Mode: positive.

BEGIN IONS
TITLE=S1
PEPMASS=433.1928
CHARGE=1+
229.1180 11 C10H17N2O4+
205.0820 100 C7H13N2O5+
201.1234 60 C9H17N2O3+
183.1124 6 C9H15N2O2+
159.0765 30 C6H11N2O3+
156.1021 5 C8H14NO2+
141.1023 5 C7H13N2O+
90.0550 13 C3H8NO2+
86.0964 18 C5H12N+
70.0288 7 C3H4NO+
END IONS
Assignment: Ion C17H29N4O9+, likely [M+H]+ of C17H28N4O9; structure open. Class: Polypeptides. Observed at 4.3 min. CE 32.

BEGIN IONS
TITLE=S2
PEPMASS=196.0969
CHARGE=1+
196.0967 73 precursor
179.0703 85 C10H11O3+
154.0866 11 C8H12NO2+
151.0755 17 C9H11O2+
149.9611 45
131.9504 11
121.0285 100 C7H5O2+
117.9349 12
105.9349 34
89.9399 9
END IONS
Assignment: The ion is C10H14NO3+. Observed at 4.3 min. CE 32.

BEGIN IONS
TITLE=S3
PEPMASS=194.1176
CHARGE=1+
194.1177 100 precursor
147.9660 3
135.0439 1 C8H7O2+
103.9391 1
94.0652 32 C6H8N+
87.9439 1
84.9590 1
59.0492 1
END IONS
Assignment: The ion is C11H16NO2+. Observed at 4.3 min. CE 32.

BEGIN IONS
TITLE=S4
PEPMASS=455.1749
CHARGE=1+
455.1738 100 precursor
384.1373 12 C14H23N3NaO8+
366.1271 62 C14H21N3NaO7+
340.1475 28 C13H23N3NaO6+
294.1424 18 C12H21N3NaO4+
269.1107 15 C10H18N2NaO5+
251.0999 11 C10H16N2NaO4+
227.0638 34 C7H12N2NaO5+
166.0112 7 C5H5NNaO4+
156.0269 10 C4H7NNaO4+
END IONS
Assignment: Ion C17H28N4NaO9+, likely [M+Na]+ of C17H28N4O9; structure open. Class: Polypeptides. Observed at 4.3 min. CE 32.
Chance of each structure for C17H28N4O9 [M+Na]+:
  CC(C)CC(NC(=O)C(N)CC(=O)O)C(=O)NC(CC(=O)O)C(=O)NC(C)C(=O)O (in silico) 10%
  other 90%

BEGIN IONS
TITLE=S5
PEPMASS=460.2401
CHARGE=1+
356.1795 3
313.1866 25
247.1288 53 C10H19N2O5+
214.1187 65 C9H16N3O3+
186.1239 100 C8H16N3O2+
169.0972 17 C8H13N2O2+
148.0605 18 C5H10NO4+
141.1024 17 C7H13N2O+
127.0868 12 C6H11N2O+
72.0809 56 C4H10N+
END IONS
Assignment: Ion C19H34N5O8+, likely [M+H]+ of C19H33N5O8; structure open. Class: Polypeptides. Observed at 4.4 min. CE 32.
Chance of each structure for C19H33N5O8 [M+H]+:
  CC(C)C(NC(=O)C(N)CC(N)=O)C(=O)NC(C(=O)NC(CCC(=O)O)C(=O)O)C(C)C (in silico) 19%
  other 81%

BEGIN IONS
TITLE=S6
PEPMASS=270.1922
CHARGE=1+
270.1924 100 precursor
261.2124 2
253.1678 11
211.1440 65 C11H19N2O2+
183.1492 22 C10H19N2O+
141.1027 3 C7H13N2O+
129.1015 2
98.0601 4 C5H8NO+
86.0960 2
84.0807 4 C5H10N+
END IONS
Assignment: Ion C12H24N5O2+, likely [M+H]+ of C12H23N5O2; structure open. Observed at 4.4 min. CE 32.
Chance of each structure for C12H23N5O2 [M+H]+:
  cyclo(L-Leu-Arg), CC(C)CC1NC(=O)C(CCCNC(=N)N)NC1=O 44%
  CCC(C)C1NC(=O)C(CCCNC(=N)N)NC1=O (in silico) 7%
  other 49%

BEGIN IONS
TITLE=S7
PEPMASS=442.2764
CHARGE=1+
442.2776 100 precursor
345.2241 8 C14H29N6O4+
310.1871 5 C14H24N5O3+
229.1547 5 C11H21N2O3+
214.1297 23 C8H16N5O2+
197.1033 45 C8H13N4O2+
140.0819 6 C6H10N3O+
116.0706 15 C5H10NO2+
86.0964 10 C5H12N+
70.0653 7 C4H8N+
END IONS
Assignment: Ion C19H36N7O5+, likely [M+H]+ of C19H35N7O5; structure open. Observed at 4.4 min. CE 32.

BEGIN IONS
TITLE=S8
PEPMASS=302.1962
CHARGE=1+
302.1963 100 precursor
225.1125 8 C12H17O4+
144.1021 4 C7H14NO2+
141.0907 10 C8H13O2+
123.0806 20 C8H11O+
103.0392 9 C4H7O3+
95.0855 16 C7H11+
85.0285 64 C4H5O2+
81.0700 9 C6H9+
60.0810 9 C3H10N+
END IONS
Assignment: Level 3: CAR 8:1;O | C15H27NO5 | [M+H]+. Observed at 4.4 min. CE 32.

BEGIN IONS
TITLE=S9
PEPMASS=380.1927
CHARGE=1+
380.1929 72 precursor
362.1815 3
334.1882 2
197.1288 9 C10H17N2O2+
156.0770 100 C6H10N3O2+
129.1019 2
110.0714 69 C5H8N3+
95.0603 2
86.0965 12 C5H12N+
84.0446 4 C4H6NO+
END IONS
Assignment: Tentative composition C17H26N5O5+. Observed at 4.4 min. CE 32.

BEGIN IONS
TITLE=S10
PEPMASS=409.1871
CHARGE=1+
205.1409 1
205.0971 34 C11H13N2O2+
188.0706 100 C11H10NO2+
159.0919 4
146.0601 21 C9H8NO+
144.0805 4
132.0811 1
129.1026 1
118.0656 2
END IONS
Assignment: The ion is C22H25N4O4+. Class: Indoles and derivatives. Observed at 4.5 min. CE 32.
Chance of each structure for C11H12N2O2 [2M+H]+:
  Tryptophan, NC(Cc1c[nH]c2ccccc12)C(=O)O 30%
  other 70%

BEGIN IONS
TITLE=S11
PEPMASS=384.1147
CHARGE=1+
384.1150 22 precursor
252.0727 100 C9H10N5O4+
234.0621 8 C9H8N5O3+
206.0673 6 C8H8N5O2+
192.0520 7 C7H6N5O2+
188.0567 4 C8H6N5O+
162.0775 11 C7H8N5+
136.0620 7 C5H6N5+ protonated adenine
END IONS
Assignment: [M+H]+ of S-N6-succinyladenosine (C14H17N5O8); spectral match. O=C(O)CC(Nc1ncnc2c1ncn2C1OC(CO)C(O)C1O)C(=O)O. Compound class: Nucleosides, nucleotides, and analogues > Purine nucleosides. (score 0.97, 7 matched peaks). Observed at 4.5 min. CE 32.

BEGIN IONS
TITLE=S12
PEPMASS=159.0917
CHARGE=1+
159.0919 100 precursor
142.0655 11 C10H8N+
132.0810 49 C9H10N+
131.0680 1
130.0655 9 C9H8N+
118.0654 2
117.0576 2
115.0542 1
END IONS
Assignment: The ion is C10H11N2+. Observed at 4.5 min. CE 32.

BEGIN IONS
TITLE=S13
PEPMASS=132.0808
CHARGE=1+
132.0810 100 precursor
130.0654 2
117.0575 13 C8H7N+•
115.0544 5 C9H7+
105.0705 2 C8H9+
104.9635 1
88.9684 1
86.9526 1
86.0967 2
56.9425 2
END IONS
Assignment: The ion is C9H10N+. Class: Indoles and derivatives. Observed at 4.5 min. CE 32.

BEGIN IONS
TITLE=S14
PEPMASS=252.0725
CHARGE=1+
252.0727 100 precursor
234.0623 12 C9H8N5O3+
216.0517 1
206.0672 14 C8H8N5O2+
192.0517 24 C7H6N5O2+
188.0568 10 C8H6N5O+
162.0775 43 C7H8N5+
148.0619 3 C6H6N5+
136.0619 23 C5H6N5+
63.0134 1
END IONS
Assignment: The ion is C9H10N5O4+. Class: Carboxylic acids and derivatives. Observed at 4.5 min. CE 32.

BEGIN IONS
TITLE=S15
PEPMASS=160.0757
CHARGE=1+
160.0753 100 precursor
143.0679 7
142.0665 5
133.0842 29
132.0809 41 C9H10N+
131.0697 6
127.9558 3
118.0651 58 C8H8N+
84.9600 8
83.9295 4
END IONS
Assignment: The ion is C10H10NO+. Another ion of the same compound would help confirm this. Observed at 4.5 min. CE 32.

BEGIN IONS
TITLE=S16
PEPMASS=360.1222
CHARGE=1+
360.1216 50 precursor
314.1167 68 C13H20N3O4S+
271.0750 29 C11H15N2O4S+
243.0798 75 C10H15N2O3S+
197.0744 48 C9H13N2OS+
187.1078 95 C8H15N2O3+
156.0479 60 C7H10NOS+
146.0272 29 C5H8NO2S+
100.0215 21 C4H6NS+
70.0653 100 C4H8N+
END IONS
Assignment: Ion C14H22N3O6S+, likely [M+H]+ of C14H21N3O6S; structure open. Observed at 4.5 min. CE 32.

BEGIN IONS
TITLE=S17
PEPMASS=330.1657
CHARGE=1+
312.1552 15 C14H22N3O5+
211.1078 7 C10H15N2O3+
183.1129 56 C9H15N2O2+
138.0915 4 C8H12NO+
120.0656 100 C4H10NO3+
102.0550 22 C4H8NO2+
84.0444 12 C4H6NO+
74.0601 25 C3H8NO+
72.0809 22 C4H10N+
56.0498 5 C3H6N+
END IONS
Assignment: The ion is C14H24N3O6+. Observed at 4.6 min. CE 32.

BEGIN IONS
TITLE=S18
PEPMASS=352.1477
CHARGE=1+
352.1476 100 precursor
334.1368 5 C14H21N3NaO5+
290.1474 20 C13H21N3NaO3+
251.0999 6 C10H16N2NaO4+
233.0897 13 C10H14N2NaO3+
205.0946 7 C9H14N2NaO2+
152.0318 1
142.0475 49 C4H9NNaO3+
124.0368 1
88.0296 1
END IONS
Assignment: Ion C14H23N3NaO6+, likely [M+Na]+ of C14H23N3O6; structure open. Observed at 4.6 min. CE 32.

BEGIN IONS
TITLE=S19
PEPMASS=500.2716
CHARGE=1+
500.2716 100 precursor
258.1448 20 C11H20N3O4+
197.1285 28 C10H17N2O2+
147.1128 38 C6H15N2O2+
130.0863 28 C6H12NO2+
129.1022 46 C6H13N2O+
102.0550 30 C4H8NO2+
86.0964 13 C5H12N+
84.0808 35 C5H10N+
84.0444 18 C4H6NO+
END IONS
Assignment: Ion C22H38N5O8+, likely [M+H]+ of C22H37N5O8; structure open. Class: Polypeptides. Observed at 4.6 min. CE 32.

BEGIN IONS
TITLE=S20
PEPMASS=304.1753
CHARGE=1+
304.1755 100 precursor
245.1020 18 C11H17O6+
227.0916 8 C11H15O5+
161.0810 10 C7H13O4+
143.0705 38 C7H11O3+
125.0598 35 C7H9O2+
97.0647 4 C6H9O+
86.0962 4 C5H12N+
85.0285 44 C4H5O2+
60.0810 9 C3H10N+
END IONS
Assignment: CAR 7:1;O2, C14H25NO6, [M+H]+; acylcarnitine by its class-specific fragments. The places of the oxygens and of any double bond are not determined. Observed at 4.6 min. CE 32.

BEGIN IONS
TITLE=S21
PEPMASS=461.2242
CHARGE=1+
314.1711 23 C14H24N3O5+
247.1290 91 C10H19N2O5+
215.1026 92 C9H15N2O4+
187.1436 11 C9H19N2O2+
187.1083 100 C8H15N2O3+
148.0605 36 C5H10NO4+
142.0862 8 C7H12NO2+
110.0709 8 C5H8N3+
72.0809 86 C4H10N+
70.0655 14 C4H8N+
END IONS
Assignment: Ion C19H33N4O9+, likely [M+H]+ of C19H32N4O9; structure open. Class: Polypeptides. Observed at 4.6 min. CE 32.

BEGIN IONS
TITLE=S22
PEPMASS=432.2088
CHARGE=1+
344.1454 16 C14H22N3O7+
229.1185 32 C10H17N2O4+
204.0979 55 C7H14N3O4+
201.1234 100 C9H17N2O3+
187.0714 34 C7H11N2O4+
170.0448 23 C7H8NO4+
145.0608 10 C5H9N2O3+
124.0395 14 C6H6NO2+
87.0554 25 C3H7N2O+
86.0965 27 C5H12N+
END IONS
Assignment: Ion C17H30N5O8+, likely [M+H]+ of C17H29N5O8; structure open. Class: Polypeptides. Observed at 4.6 min. CE 32.

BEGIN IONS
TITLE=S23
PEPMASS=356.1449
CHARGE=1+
241.0817 7 C10H13N2O5+
227.1020 2
213.0874 7 C9H13N2O4+
195.0767 8 C9H11N2O3+
167.0815 5 C8H11N2O2+
129.0657 2
116.0706 100 C5H10NO2+
102.0550 4
84.0444 15 C4H6NO+
70.0652 14 C4H8N+
END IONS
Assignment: Ion C15H22N3O7+, likely [M+H]+ of C15H21N3O7; structure open. Observed at 4.6 min. CE 32.
Chance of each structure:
  Glu-Glu-Pro, NC(CCC(=O)O)C(=O)NC(CCC(=O)O)C(=O)N1CCCC1C(=O)O as [M+H-H2O]+ 18%
  O=C(O)CCC(NC(=O)C1CCC(=O)N1)C(=O)N1CCCC1C(=O)O as [M+H]+ (in silico) 13%
  other 69%

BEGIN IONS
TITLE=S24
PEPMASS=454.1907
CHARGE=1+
454.1905 100 precursor
383.1534 38 C14H24N4NaO7+
366.1269 13 C14H21N3NaO7+
339.1638 31 C13H24N4NaO5+
294.1419 5
268.1266 25 C10H19N3NaO4+
251.1005 4 C10H16N2NaO4+
250.1161 3 C10H17N3NaO3+
165.0268 3 C5H6N2NaO3+
155.0428 17 C4H8N2NaO3+
END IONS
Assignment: Ion C17H29N5NaO8+, likely [M+Na]+ of C17H29N5O8; structure open. Observed at 4.6 min. CE 32.

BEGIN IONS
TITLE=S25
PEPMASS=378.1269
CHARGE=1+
378.1267 100 precursor
360.1152 1
281.0743 29 C10H14N2NaO6+
263.0636 27 C10H12N2NaO5+
249.0856 1
235.0687 15 C9H12N2NaO4+
152.0314 1
138.0525 16 C5H9NNaO2+
110.0719 1
84.0807 1
END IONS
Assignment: Ion C15H21N3NaO7+, likely [M+Na]+ of C15H21N3O7; structure open. Observed at 4.6 min. CE 32.
Chance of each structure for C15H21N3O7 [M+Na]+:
  O=C(O)CCC(NC(=O)C1CCC(=O)N1)C(=O)N1CCCC1C(=O)O (in silico) 20%
  other 80%

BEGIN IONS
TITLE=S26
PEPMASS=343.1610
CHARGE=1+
343.1586 3 precursor
229.1182 17 C10H17N2O4+
228.1342 4 C10H18N3O3+
201.1234 100 C9H17N2O3+
183.1129 7 C9H15N2O2+
156.1019 6 C8H14NO2+
141.1022 7 C7H13N2O+
88.0393 7 C3H6NO2+
87.0553 29 C3H7N2O+
86.0964 28 C5H12N+
END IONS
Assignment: Tentative composition C14H23N4O6+. Observed at 4.6 min. CE 32.

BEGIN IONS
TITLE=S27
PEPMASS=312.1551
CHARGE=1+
312.1552 100 precursor
299.0622 13
211.1076 21 C10H15N2O3+
201.1237 42 C9H17N2O3+
183.1131 36 C9H15N2O2+
138.0912 12 C8H12NO+
130.0498 17 C5H8NO3+
102.0550 39 C4H8NO2+
84.0445 22 C4H6NO+
72.0808 46 C4H10N+
END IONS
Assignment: The ion is C14H22N3O5+. Observed at 4.6 min. CE 32.
Chance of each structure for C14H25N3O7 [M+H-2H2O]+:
  Glu-Val-Thr, CC(C)C(NC(=O)C(N)CCC(=O)O)C(=O)NC(C(=O)O)C(C)O 10%
  other 90%

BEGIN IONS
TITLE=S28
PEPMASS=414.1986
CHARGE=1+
414.1947 24 precursor
327.1659 52 C14H23N4O5+
229.1179 34 C10H17N2O4+
228.1341 15 C10H18N3O3+
214.0821 46 C8H12N3O4+
201.1233 100 C9H17N2O3+
183.1129 46 C9H15N2O2+
141.1021 22 C7H13N2O+
87.0552 21 C3H7N2O+
86.0964 38 C5H12N+
END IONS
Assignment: The ion is C17H28N5O7+. Observed at 4.6 min. CE 32.

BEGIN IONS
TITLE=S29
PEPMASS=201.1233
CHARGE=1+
201.1235 51 precursor
184.0970 13 C9H14NO3+
183.1135 12 C9H15N2O2+
156.1021 44 C8H14NO2+
141.1022 40 C7H13N2O+
138.0919 18 C8H12NO+
100.0393 15 C4H6NO2+
98.0237 12 C4H4NO2+
86.0965 100 C5H12N+
73.0287 9 C3H5O2+
END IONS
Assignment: Tentative composition C9H17N2O3+. Observed at 4.6 min. CE 32.

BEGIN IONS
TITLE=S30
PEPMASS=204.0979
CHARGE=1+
204.0966 5 precursor
187.0713 33 C7H11N2O4+
170.0447 84
169.0616 5 C7H9N2O3+
158.0935 5
145.0610 39 C5H9N2O3+
141.0663 6 C6H9N2O2+
124.0394 100 C6H6NO2+
99.0552 16 C4H7N2O+
87.0553 32 C3H7N2O+
END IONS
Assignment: The ion is C7H14N3O4+. Observed at 4.6 min. CE 32.

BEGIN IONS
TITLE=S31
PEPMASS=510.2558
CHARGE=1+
510.2562 18 precursor
397.1720 9 C17H25N4O7+
346.1761 14 C18H24N3O4+
310.1396 43 C14H20N3O5+
223.1077 16 C11H15N2O3+
147.0764 83 C5H11N2O3+
136.0757 100 C8H10NO+
130.0499 34 C5H8NO3+
86.0964 26 C5H12N+
84.0445 9 C4H6NO+
END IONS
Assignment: Ion C23H36N5O8+, likely [M+H]+ of C23H35N5O8; structure open. Class: Polypeptides. Observed at 4.6 min. CE 32.
Chance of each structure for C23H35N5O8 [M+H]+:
  CCC(C)C(N)C(=O)NC(CO)C(=O)NC(Cc1ccc(O)cc1)C(=O)NC(CCC(N)=O)C(=O)O (in silico) 13%
  other 87%

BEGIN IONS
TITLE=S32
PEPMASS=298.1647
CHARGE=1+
298.1649 100 precursor
282.0498 3
239.0890 4
155.0703 17 C8H11O3+
144.1020 4 C7H14NO2+
137.0598 84 C8H9O2+
109.0655 3
85.0285 5 C4H5O2+
81.0701 3
60.0811 4 C3H10N+
END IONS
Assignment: The ion is C15H24NO5+. Observed at 4.6 min. CE 32.

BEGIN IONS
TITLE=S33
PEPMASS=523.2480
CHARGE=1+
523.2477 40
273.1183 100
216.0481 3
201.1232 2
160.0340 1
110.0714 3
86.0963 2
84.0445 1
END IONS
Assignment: Unassigned. Observed at 4.6 min. CE 32.

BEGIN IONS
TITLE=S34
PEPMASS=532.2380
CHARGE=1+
532.2385 100 precursor
487.2198 12
404.1806 23
241.1200 9 C14H18NaO2+
201.1234 19 C9H17N2O3+
156.0760 12
129.1021 25 C6H13N2O+
110.0713 60 C5H8N3+
86.0962 19 C5H12N+
84.0807 30 C5H10N+
END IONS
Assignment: Ion C23H35N5NaO8+, likely [M+Na]+ of C23H35N5O8; structure open. Class: Polypeptides. Another ion of the same compound would help confirm this. Observed at 4.7 min. CE 32.

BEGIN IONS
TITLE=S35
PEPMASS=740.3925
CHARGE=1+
512.2226 53
511.2244 55
201.1227 44 C9H17N2O3+
129.1025 71 C6H13N2O+
119.8816 45
110.0713 100 C5H8N3+
107.0171 37
84.0443 55 C4H6NO+
END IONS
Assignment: Formula C41H50FN7O5 ([M+H]+), rings plus double bonds: 20. No structure assigned. Observed at 4.7 min. CE 32.

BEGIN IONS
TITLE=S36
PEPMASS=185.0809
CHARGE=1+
185.0838 2
170.9979 1
144.9979 1
106.9641 1
101.0601 3
85.0284 100 C4H5O2+
83.0491 7 C5H7O+
57.0337 1
55.0545 2
END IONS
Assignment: The ion is C9H13O4+. Observed at 4.7 min. CE 32.

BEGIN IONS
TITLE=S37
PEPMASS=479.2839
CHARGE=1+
251.1366 100 C11H20N2NaO3+
154.0841 9 C6H13NNaO2+
138.0526 17 C5H9NNaO2+
END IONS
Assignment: The ion is C22H40N4NaO6+. Class: Carboxylic acids and derivatives. Observed at 4.7 min. CE 32.

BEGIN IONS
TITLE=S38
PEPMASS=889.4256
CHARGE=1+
889.4270 88 precursor
871.4165 25 C36H59N10O15+
355.1608 65
240.1346 44 C11H18N3O3+
239.1501 42 C11H19N4O2+
129.1023 100 C6H13N2O+
101.0710 23 C4H9N2O+
84.0808 35 C5H10N+
84.0445 28 C4H6NO+
72.0808 67 C4H10N+
END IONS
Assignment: Ion C36H61N10O16+, likely [M+H]+ of C36H60N10O16; structure open. Class: Carboxylic acids and derivatives. Observed at 4.7 min. CE 32.

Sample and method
Species: Homo sapiens
Acquired on: Thermo Q Exactive HF-X Orbitrap
This injection: clinical group: normal semen quality; material: seminal plasma; birth outcome: Live birth; chromatography: Reversed phase; Acquity UPLC HSS T3 C18 (100 x 2.1mm, 1.8um); seminal quality: NSQ
Data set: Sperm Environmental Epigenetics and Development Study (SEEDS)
